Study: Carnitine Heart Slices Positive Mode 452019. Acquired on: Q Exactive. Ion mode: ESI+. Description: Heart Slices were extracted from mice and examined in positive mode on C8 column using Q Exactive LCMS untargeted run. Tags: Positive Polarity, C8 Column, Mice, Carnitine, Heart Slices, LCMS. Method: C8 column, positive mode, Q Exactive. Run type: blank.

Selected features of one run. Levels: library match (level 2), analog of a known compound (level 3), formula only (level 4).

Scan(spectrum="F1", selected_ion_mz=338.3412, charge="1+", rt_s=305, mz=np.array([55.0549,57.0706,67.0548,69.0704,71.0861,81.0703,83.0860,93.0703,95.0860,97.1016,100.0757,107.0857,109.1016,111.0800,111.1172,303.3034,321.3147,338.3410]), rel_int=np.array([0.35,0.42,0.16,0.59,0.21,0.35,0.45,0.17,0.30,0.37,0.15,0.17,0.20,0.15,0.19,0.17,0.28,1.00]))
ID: FA 22:1 amide, C22H43NO, [M+H]+ (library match). (fatty acid amide).
Fragment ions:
- m/z 338.3410 precursor
- m/z 321.3147 C22H41O+ loss of NH3
- m/z 111.1172 C8H15+
- m/z 111.0800 C7H11O+
- m/z 109.1016 C8H13+
- m/z 107.0857 C8H11+
- m/z 100.0757 C5H10NO+
- m/z 97.1016 C7H13+
- m/z 95.0860 C7H11+
- m/z 93.0703 C7H9+
- m/z 83.0860 C6H11+
- m/z 81.0703 C6H9+
- m/z 71.0861 C5H11+
- m/z 69.0704 C5H9+
- m/z 67.0548 C5H7+
- m/z 57.0706 C4H9+
- m/z 55.0549 C4H7+

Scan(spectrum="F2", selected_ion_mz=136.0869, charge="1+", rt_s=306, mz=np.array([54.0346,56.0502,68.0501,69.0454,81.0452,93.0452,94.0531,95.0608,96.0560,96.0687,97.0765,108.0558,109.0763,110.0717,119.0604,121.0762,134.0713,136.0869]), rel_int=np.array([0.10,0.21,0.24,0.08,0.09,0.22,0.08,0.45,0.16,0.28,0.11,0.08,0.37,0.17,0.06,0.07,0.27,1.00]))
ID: The ion is C7H10N3+.
Fragment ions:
- m/z 136.0869 precursor
- m/z 119.0604 C7H7N2+ loss of NH3
- m/z 110.0717 C5H8N3+ loss of C2H2
- m/z 109.0763 C6H9N2+ loss of HCN
- m/z 108.0558 C5H6N3+ loss of C2H4
- m/z 97.0765 C5H9N2+ loss of C2HN
- m/z 96.0560 C4H6N3+ loss of C3H4
- m/z 95.0608 C5H7N2+ loss of C2H3N
- m/z 94.0531 C5H6N2+•
- m/z 93.0452 C5H5N2+ loss of C2H5N
- m/z 81.0452 C4H5N2+ loss of C3H5N
- m/z 69.0454 C3H5N2+ loss of C4H5N
- m/z 68.0501 C4H6N+ loss of C3H4N2
- m/z 56.0502 C3H6N+ loss of C4H4N2
- m/z 54.0346 C3H4N+ loss of C4H6N2

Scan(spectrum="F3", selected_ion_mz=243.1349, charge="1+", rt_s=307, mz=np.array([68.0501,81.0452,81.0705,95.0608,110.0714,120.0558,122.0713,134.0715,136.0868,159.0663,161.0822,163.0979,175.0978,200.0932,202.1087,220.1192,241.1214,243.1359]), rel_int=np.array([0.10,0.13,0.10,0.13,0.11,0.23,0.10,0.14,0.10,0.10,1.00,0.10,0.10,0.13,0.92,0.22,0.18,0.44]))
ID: The ion is C12H15N6+. Another ion of the same compound would help confirm this.
Fragment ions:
- m/z 243.1359 precursor
- m/z 202.1087 C10H12N5+ loss of C2H3N
- m/z 200.0932 C10H10N5+ loss of C2H5N
- m/z 175.0978 C9H11N4+ loss of C3H4N2
- m/z 163.0979 C8H11N4+ loss of C4H4N2
- m/z 161.0822 C8H9N4+ loss of C4H6N2
- m/z 159.0663 C8H7N4+ loss of C4H8N2
- m/z 136.0868 C7H10N3+
- m/z 134.0715 C7H8N3+
- m/z 122.0713 C6H8N3+
- m/z 120.0558 C6H6N3+
- m/z 110.0714 C5H8N3+
- m/z 95.0608 C5H7N2+
- m/z 81.0705 C6H9+
- m/z 81.0452 C4H5N2+
- m/z 68.0501 C4H6N+

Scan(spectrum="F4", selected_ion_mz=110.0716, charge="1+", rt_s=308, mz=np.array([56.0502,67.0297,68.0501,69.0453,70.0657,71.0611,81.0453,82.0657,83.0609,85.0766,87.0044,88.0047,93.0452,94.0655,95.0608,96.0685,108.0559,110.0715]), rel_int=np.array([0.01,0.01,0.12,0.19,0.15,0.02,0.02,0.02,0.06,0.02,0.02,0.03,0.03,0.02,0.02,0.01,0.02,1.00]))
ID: The ion is C5H8N3+.
Fragment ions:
- m/z 110.0715 precursor
- m/z 93.0452 C5H5N2+ loss of NH3
- m/z 83.0609 C4H7N2+ loss of HCN
- m/z 81.0453 C4H5N2+ loss of CH3N
- m/z 71.0611 C3H7N2+ loss of C2HN
- m/z 70.0657 C4H8N+ loss of CN2
- m/z 69.0453 C3H5N2+ loss of C2H3N
- m/z 68.0501 C4H6N+ loss of CH2N2
- m/z 67.0297 C3H3N2+ loss of C2H5N
- m/z 56.0502 C3H6N+ loss of C2H2N2

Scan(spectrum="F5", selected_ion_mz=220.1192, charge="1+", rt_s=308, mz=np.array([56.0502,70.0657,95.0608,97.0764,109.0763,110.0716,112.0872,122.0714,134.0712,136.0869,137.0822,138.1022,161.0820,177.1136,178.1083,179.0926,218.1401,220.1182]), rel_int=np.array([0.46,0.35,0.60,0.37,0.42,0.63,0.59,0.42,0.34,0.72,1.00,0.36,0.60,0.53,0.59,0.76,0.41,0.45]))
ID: Ion formula probably C10H14N5O+.
Fragment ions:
- m/z 220.1182 precursor
- m/z 179.0926 C8H11N4O+ loss of C2H3N
- m/z 178.1083 C8H12N5+ loss of C2H2O
- m/z 161.0820 C8H9N4+ loss of C2H5NO
- m/z 138.1022 C7H12N3+ loss of C3H2N2O
- m/z 137.0822 C6H9N4+ loss of C4H5NO
- m/z 136.0869 C7H10N3+ loss of C3H4N2O
- m/z 134.0712 C7H8N3+ loss of C3H6N2O
- m/z 122.0714 C6H8N3+ loss of C4H6N2O
- m/z 112.0872 C5H10N3+
- m/z 110.0716 C5H8N3+
- m/z 109.0763 C6H9N2+
- m/z 97.0764 C5H9N2+
- m/z 95.0608 C5H7N2+
- m/z 70.0657 C4H8N+
- m/z 56.0502 C3H6N+

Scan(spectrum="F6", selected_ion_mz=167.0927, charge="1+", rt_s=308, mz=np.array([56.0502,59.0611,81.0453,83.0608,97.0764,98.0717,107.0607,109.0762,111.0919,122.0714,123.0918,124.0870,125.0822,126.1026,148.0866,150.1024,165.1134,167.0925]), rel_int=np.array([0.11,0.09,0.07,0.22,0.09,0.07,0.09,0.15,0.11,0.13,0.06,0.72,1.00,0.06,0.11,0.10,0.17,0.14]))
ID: Ion C7H11N4O+, likely [M+H]+ of C7H10N4O; structure open. Likely class: Organonitrogen compounds.
Ranked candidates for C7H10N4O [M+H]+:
- CC(=O)Nc1nc(C)nc(C)n1 (in silico), p=0.06
- CC(=O)Nc1nnc(C)c(C)n1 (in silico), p=0.05
- N-[6-(methylamino)pyrimidin-4-yl]acetamide, CNc1cc(NC(C)=O)ncn1, p=0.04
- not listed, p=0.85
Fragment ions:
- m/z 167.0925 precursor
- m/z 125.0822 C5H9N4+ loss of C2H2O
- m/z 124.0870 C6H10N3+ loss of HNCO
- m/z 122.0714 C6H8N3+ loss of CH3NO
- m/z 111.0919 C6H11N2+ loss of CN2O
- m/z 109.0762 C6H9N2+ loss of CH2N2O
- m/z 107.0607 C6H7N2+ loss of CH4N2O
- m/z 98.0717 C4H8N3+ loss of C3H3NO
- m/z 97.0764 C5H9N2+ loss of C2H2N2O
- m/z 83.0608 C4H7N2+ loss of C3H4N2O
- m/z 81.0453 C4H5N2+ loss of C3H6N2O
- m/z 59.0611 C2H7N2+
- m/z 56.0502 C3H6N+

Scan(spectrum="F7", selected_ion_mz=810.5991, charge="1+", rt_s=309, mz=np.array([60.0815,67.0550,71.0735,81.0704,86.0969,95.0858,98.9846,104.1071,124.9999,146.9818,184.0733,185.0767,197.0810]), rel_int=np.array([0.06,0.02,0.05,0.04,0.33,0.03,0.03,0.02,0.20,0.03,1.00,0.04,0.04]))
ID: Ion C46H85NO8P+, likely [M+H]+ of C46H84NO8P; structure open. Likely class: Glycerophospholipids.
Fragment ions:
- m/z 184.0733 C5H15NO4P+
- m/z 124.9999 C2H6O4P+
- m/z 86.0969 C5H12N+
- m/z 81.0704 C6H9+
- m/z 60.0815 C3H10N+

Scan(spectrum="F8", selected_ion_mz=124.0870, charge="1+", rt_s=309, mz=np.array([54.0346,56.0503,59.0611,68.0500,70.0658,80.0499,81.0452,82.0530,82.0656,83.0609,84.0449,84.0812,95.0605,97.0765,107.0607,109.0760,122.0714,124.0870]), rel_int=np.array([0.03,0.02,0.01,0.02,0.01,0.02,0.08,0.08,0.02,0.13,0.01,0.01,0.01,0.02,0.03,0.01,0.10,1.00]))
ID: The ion is C6H10N3+.
Fragment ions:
- m/z 124.0870 precursor
- m/z 107.0607 C6H7N2+ loss of NH3
- m/z 97.0765 C5H9N2+ loss of HCN
- m/z 95.0605 C5H7N2+ loss of CH3N
- m/z 84.0812 C5H10N+ loss of CN2
- m/z 83.0609 C4H7N2+ loss of C2H3N
- m/z 82.0656 C5H8N+ loss of CH2N2
- m/z 81.0452 C4H5N2+ loss of C2H5N
- m/z 80.0499 C5H6N+ loss of CH4N2
- m/z 70.0658 C4H8N+ loss of C2H2N2
- m/z 68.0500 C4H6N+ loss of C2H4N2
- m/z 59.0611 C2H7N2+ loss of C4H3N
- m/z 56.0503 C3H6N+ loss of C3H4N2
- m/z 54.0346 C3H4N+ loss of C3H6N2

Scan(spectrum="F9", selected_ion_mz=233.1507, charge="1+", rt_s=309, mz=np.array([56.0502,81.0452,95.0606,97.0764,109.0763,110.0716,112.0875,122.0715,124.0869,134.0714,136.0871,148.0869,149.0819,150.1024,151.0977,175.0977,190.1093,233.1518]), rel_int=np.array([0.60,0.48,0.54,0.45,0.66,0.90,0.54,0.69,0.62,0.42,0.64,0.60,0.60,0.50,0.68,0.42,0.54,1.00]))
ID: The ion is C11H17N6+. Another ion of the same compound would help confirm this.
Fragment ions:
- m/z 233.1518 precursor
- m/z 190.1093 C9H12N5+ loss of C2H5N
- m/z 175.0977 C9H11N4+ loss of C2H6N2
- m/z 151.0977 C7H11N4+ loss of C4H6N2
- m/z 150.1024 C8H12N3+ loss of C3H5N3
- m/z 149.0819 C7H9N4+ loss of C4H8N2
- m/z 148.0869 C8H10N3+ loss of C3H7N3
- m/z 136.0871 C7H10N3+ loss of C4H7N3
- m/z 134.0714 C7H8N3+ loss of C4H9N3
- m/z 124.0869 C6H10N3+
- m/z 122.0715 C6H8N3+
- m/z 112.0875 C5H10N3+
- m/z 110.0716 C5H8N3+
- m/z 109.0763 C6H9N2+
- m/z 97.0764 C5H9N2+
- m/z 95.0606 C5H7N2+
- m/z 81.0452 C4H5N2+
- m/z 56.0502 C3H6N+

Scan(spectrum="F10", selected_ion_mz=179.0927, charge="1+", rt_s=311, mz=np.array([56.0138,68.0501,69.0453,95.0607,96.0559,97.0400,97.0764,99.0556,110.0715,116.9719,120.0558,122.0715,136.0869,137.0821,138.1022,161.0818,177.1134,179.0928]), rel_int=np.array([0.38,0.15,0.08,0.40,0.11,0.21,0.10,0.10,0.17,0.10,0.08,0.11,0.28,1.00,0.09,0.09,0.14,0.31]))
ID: The ion is C8H11N4O+.
Fragment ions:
- m/z 179.0928 precursor
- m/z 161.0818 C8H9N4+ loss of H2O
- m/z 137.0821 C6H9N4+ loss of C2H2O
- m/z 136.0869 C7H10N3+ loss of HNCO
- m/z 122.0715 C6H8N3+ loss of C2H3NO
- m/z 120.0558 C6H6N3+ loss of C2H5NO
- m/z 110.0715 C5H8N3+ loss of C3H3NO
- m/z 99.0556 C4H7N2O+ loss of C4H4N2
- m/z 97.0764 C5H9N2+ loss of C3H2N2O
- m/z 97.0400 C4H5N2O+ loss of C4H6N2
- m/z 96.0559 C4H6N3+ loss of C4H5NO
- m/z 95.0607 C5H7N2+ loss of C3H4N2O
- m/z 69.0453 C3H5N2+
- m/z 68.0501 C4H6N+
- m/z 56.0138 C2H2NO+

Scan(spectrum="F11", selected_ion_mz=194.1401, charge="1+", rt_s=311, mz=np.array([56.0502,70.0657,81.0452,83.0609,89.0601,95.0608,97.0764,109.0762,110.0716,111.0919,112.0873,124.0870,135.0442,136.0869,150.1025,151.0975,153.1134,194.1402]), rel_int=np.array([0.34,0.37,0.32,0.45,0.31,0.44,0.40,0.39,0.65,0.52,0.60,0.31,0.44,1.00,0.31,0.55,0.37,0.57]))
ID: Ion formula probably C9H16N5+.
Fragment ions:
- m/z 194.1402 precursor
- m/z 153.1134 C7H13N4+ loss of C2H3N
- m/z 151.0975 C7H11N4+ loss of C2H5N
- m/z 150.1025 C8H12N3+ loss of CH4N2
- m/z 136.0869 C7H10N3+ loss of C2H6N2
- m/z 124.0870 C6H10N3+ loss of C3H6N2
- m/z 112.0873 C5H10N3+ loss of C4H6N2
- m/z 111.0919 C6H11N2+ loss of C3H5N3
- m/z 110.0716 C5H8N3+ loss of C4H8N2
- m/z 109.0762 C6H9N2+ loss of C3H7N3
- m/z 97.0764 C5H9N2+ loss of C4H7N3
- m/z 95.0608 C5H7N2+ loss of C4H9N3
- m/z 83.0609 C4H7N2+
- m/z 81.0452 C4H5N2+
- m/z 70.0657 C4H8N+
- m/z 56.0502 C3H6N+

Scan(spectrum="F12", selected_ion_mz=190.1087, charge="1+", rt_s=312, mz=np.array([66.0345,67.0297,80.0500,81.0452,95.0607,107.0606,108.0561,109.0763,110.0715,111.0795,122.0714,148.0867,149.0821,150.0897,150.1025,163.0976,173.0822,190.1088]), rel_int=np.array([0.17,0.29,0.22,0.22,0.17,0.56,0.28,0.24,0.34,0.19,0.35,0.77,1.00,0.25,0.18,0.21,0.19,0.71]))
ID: The ion is C9H12N5+.
Fragment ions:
- m/z 190.1088 precursor
- m/z 173.0822 C9H9N4+ loss of NH3
- m/z 163.0976 C8H11N4+ loss of HCN
- m/z 150.1025 C8H12N3+ loss of CN2
- m/z 149.0821 C7H9N4+ loss of C2H3N
- m/z 148.0867 C8H10N3+ loss of CH2N2
- m/z 122.0714 C6H8N3+ loss of C3H4N2
- m/z 110.0715 C5H8N3+ loss of C4H4N2
- m/z 109.0763 C6H9N2+ loss of C3H3N3
- m/z 108.0561 C5H6N3+ loss of C4H6N2
- m/z 107.0606 C6H7N2+ loss of C3H5N3
- m/z 95.0607 C5H7N2+ loss of C4H5N3
- m/z 81.0452 C4H5N2+
- m/z 80.0500 C5H6N+
- m/z 67.0297 C3H3N2+
- m/z 66.0345 C4H4N+
